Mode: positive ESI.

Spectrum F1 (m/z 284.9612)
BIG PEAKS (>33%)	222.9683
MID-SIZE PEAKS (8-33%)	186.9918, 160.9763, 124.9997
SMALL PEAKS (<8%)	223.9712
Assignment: Level 2: Tris(2-chloroethyl) phosphate | C6H12Cl3O4P | [M+H]+ | O=P(OCCCl)(OCCCl)OCCCl. RT 22.0 min.

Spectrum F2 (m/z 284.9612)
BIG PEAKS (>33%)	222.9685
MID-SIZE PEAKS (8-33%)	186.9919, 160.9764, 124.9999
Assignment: Neutral formula C6H12Cl3O4P ([M+H]+); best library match Tris(2-chloroethyl) phosphate, SMILES O=P(OCCCl)(OCCCl)OCCCl. RT 22.2 min.

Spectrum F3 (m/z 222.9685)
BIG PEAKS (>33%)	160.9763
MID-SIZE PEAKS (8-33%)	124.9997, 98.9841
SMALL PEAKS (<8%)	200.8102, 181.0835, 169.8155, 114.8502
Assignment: Composition C4H10Cl2O4P+; not identified further. May be an in-source fragment. RT 22.2 min.

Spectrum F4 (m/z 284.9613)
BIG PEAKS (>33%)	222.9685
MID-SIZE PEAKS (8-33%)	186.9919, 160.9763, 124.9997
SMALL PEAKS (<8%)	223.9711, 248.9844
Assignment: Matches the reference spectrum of Tris(2-chloroethyl) phosphate. Formula C6H12Cl3O4P, ion [M+H]+, structure ClCCOP(=O)(OCCCl)OCCCl. RT 22.3 min.
Annotated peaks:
  248.9844 = C6H12Cl2O4P+ (HCl lost)

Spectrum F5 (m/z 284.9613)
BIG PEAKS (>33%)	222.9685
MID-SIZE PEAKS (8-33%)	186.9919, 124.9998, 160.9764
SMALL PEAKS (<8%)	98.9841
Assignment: Neutral formula C6H12Cl3O4P ([M+H]+); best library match Tris(2-chloroethyl) phosphate, SMILES O=P(OCCCl)(OCCCl)OCCCl. RT 22.4 min.

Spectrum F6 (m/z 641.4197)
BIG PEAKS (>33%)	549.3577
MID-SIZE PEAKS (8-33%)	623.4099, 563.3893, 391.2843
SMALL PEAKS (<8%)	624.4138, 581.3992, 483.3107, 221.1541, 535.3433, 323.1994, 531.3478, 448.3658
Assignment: Level 4: C42H57O5+. RT 22.9 min.
Annotated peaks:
  221.1541 = C14H21O2+
  391.2843 = C24H39O4+
  483.3107 = C30H43O5+ (C12H14 lost)
  549.3577 = C35H49O5+ (C7H8 lost)
  563.3893 = C40H51O2+ (C2H6O3 lost)
  581.3992 = C40H53O3+ (C2H4O2 lost)
  623.4099 = C42H55O4+ (H2O lost)

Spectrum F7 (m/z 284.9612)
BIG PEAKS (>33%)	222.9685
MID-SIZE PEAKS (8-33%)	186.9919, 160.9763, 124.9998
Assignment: C6H12Cl3O4P, seen as [M+H]+. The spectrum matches Tris(2-chloroethyl) phosphate, O(CCCl)P(=O)(OCCCl)OCCCl (MSI level 2). RT 23.4 min.

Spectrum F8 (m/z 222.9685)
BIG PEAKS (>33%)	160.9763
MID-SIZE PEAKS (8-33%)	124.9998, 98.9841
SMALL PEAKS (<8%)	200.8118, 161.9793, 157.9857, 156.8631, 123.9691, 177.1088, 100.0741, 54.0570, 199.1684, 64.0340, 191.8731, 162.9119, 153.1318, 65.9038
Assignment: Composition C4H10Cl2O4P+; not identified further. May be an in-source fragment. RT 23.4 min.

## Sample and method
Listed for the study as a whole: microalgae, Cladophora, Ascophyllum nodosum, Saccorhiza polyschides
MS platform: LTQ Orbitrap
Study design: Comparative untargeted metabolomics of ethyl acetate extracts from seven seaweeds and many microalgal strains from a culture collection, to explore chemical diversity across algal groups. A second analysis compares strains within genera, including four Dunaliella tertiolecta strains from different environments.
This injection: material: microalgal culture extract; extract: ethyl acetate; strain: CCAP 927-19
Dataset: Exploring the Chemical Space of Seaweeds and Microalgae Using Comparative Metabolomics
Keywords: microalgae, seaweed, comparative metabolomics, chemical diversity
